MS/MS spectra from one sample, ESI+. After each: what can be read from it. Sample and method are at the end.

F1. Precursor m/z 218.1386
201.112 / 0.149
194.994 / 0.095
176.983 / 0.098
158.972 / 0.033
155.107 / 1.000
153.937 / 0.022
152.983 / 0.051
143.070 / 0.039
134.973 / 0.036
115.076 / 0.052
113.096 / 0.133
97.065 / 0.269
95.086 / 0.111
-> C10H20NO4+; most likely C10H16O4 as [M+NH4]+. No structure assigned. Retention time: 5.6 min.
Fragment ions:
  201.112 = C10H17O4+
  155.107 = C9H15O2+
  115.076 = C6H11O2+
  113.096 = C7H13O+
  97.065 = C6H9O+
  95.086 = C7H11+

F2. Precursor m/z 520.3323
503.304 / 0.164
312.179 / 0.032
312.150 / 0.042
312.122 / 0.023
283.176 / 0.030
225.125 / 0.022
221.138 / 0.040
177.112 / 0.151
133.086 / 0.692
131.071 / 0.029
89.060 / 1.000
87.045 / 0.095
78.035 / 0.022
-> Neutral formula C22H46O12 ([M+NH4]+); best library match undecaethylene glycol, SMILES OCCOCCOCCOCCOCCOCCOCCOCCOCCOCCOCCO. Class: Organooxygen compounds. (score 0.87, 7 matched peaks). Retention time: 5.7 min.
Fragment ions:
  177.112 = C8H17O4+ from *CCOCCOCCOCCO
  133.086 = C6H13O3+ from *CCOCCOCCO
  131.071 = C6H11O3+
  89.060 = C4H9O2+ from *CCOCCO
  87.045 = C4H7O2+

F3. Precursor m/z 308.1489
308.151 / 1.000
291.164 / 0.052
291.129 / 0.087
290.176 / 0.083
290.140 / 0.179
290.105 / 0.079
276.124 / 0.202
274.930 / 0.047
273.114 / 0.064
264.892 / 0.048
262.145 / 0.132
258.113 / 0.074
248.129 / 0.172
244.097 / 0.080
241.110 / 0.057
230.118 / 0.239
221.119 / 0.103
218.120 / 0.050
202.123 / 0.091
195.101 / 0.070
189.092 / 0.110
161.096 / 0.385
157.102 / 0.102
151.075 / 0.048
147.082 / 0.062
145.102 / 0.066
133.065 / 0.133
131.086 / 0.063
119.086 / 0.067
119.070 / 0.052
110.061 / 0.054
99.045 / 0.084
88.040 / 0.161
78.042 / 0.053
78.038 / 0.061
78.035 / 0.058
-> Ion formula C16H22NO5+; adduct and structure open. Retention time: 5.7 min.
Fragment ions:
  308.151 = precursor
  290.140 = C16H20NO4+
  276.124 = C15H18NO4+
  273.114 = C16H17O4+
  262.145 = C15H20NO3+
  258.113 = C15H16NO3+
  248.129 = C14H18NO3+
  244.097 = C14H14NO3+
  241.110 = C15H15NO2+•
  230.118 = C14H16NO2+
  221.119 = C13H17O3+
  202.123 = C13H16NO+
  189.092 = C12H13O2+
  161.096 = C11H13O+
  157.102 = C12H13+
  151.075 = C9H11O2+
  147.082 = C10H11O+
  145.102 = C11H13+
  133.065 = C9H9O+
  131.086 = C10H11+
  119.086 = C9H11+
  119.070 = C5H11O3+
  110.061 = C6H8NO+
  99.045 = C5H7O2+
  88.040 = C3H6NO2+
  78.035 = C5H4N+

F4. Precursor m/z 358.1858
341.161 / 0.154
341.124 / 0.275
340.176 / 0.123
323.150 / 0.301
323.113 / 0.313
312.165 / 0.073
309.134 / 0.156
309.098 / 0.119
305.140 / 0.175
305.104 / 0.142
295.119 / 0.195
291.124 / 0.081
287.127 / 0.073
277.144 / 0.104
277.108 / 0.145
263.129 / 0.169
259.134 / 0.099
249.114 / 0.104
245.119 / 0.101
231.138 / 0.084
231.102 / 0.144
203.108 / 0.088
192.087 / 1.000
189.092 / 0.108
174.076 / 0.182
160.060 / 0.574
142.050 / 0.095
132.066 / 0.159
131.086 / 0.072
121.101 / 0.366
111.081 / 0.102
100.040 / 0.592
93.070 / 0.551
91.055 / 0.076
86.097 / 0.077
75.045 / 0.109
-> Ion formula C17H28NO7+; adduct and structure open. Class: Carboxylic acids and derivatives. Retention time: 5.7 min.
Fragment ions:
  341.161 = C17H25O7+
  340.176 = C17H26NO6+
  323.150 = C17H23O6+
  309.134 = C16H21O6+
  305.140 = C17H21O5+
  295.119 = C15H19O6+
  291.124 = C16H19O5+
  277.144 = C16H21O4+
  277.108 = C15H17O5+
  263.129 = C15H19O4+
  259.134 = C16H19O3+
  249.114 = C14H17O4+
  245.119 = C15H17O3+
  231.138 = C15H19O2+
  231.102 = C14H15O3+
  192.087 = C7H14NO5+
  189.092 = C12H13O2+
  174.076 = C7H12NO4+
  160.060 = C6H10NO4+
  142.050 = C6H8NO3+
  132.066 = C5H10NO3+
  131.086 = C10H11+
  121.101 = C9H13+
  111.081 = C7H11O+
  100.040 = C4H6NO2+
  93.070 = C7H9+
  91.055 = C7H7+
  86.097 = C5H12N+
  75.045 = C3H7O2+

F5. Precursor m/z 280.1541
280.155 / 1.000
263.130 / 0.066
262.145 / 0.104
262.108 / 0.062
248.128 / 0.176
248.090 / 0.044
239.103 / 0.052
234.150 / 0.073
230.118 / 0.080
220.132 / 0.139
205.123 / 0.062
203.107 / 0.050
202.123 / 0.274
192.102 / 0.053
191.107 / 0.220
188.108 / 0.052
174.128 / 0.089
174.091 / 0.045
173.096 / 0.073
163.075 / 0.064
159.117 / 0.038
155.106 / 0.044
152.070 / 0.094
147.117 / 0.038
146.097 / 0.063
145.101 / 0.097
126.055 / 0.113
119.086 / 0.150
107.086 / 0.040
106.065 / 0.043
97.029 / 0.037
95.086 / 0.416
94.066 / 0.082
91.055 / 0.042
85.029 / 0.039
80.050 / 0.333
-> Ion formula C15H22NO4+; adduct and structure open. Possibly formed in the source. Retention time: 5.6 min.
Fragment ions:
  280.155 = precursor
  262.145 = C15H20NO3+
  234.150 = C14H20NO2+
  230.118 = C14H16NO2+
  205.123 = C13H17O2+
  203.107 = C13H15O2+
  202.123 = C13H16NO+
  192.102 = C11H14NO2+
  191.107 = C12H15O2+
  188.108 = C12H14NO+
  174.128 = C12H16N+
  173.096 = C12H13O+
  163.075 = C10H11O2+
  159.117 = C12H15+
  152.070 = C8H10NO2+
  147.117 = C11H15+
  146.097 = C10H12N+
  145.101 = C11H13+
  126.055 = C6H8NO2+
  119.086 = C9H11+
  107.086 = C8H11+
  106.065 = C7H8N+
  97.029 = C5H5O2+
  95.086 = C7H11+
  94.066 = C6H8N+
  91.055 = C7H7+
  85.029 = C4H5O2+
  80.050 = C5H6N+

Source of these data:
Source given for the study: environmental samples
Mass spectrometer: Q Exactive
Study design: Surface seawater dissolved organic matter extracts from the California Current Ecosystem were analysed by native electrospray mass spectrometry. Extracts were measured with and without addition of a metal mix to study metal-binding functional metabolomics.
Preparation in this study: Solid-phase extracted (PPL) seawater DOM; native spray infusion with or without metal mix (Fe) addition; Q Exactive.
Method: native electrospray, Q Exactive
Material: surface seawater DOM (PPL extract)
Treatment: metal mix added
Setting: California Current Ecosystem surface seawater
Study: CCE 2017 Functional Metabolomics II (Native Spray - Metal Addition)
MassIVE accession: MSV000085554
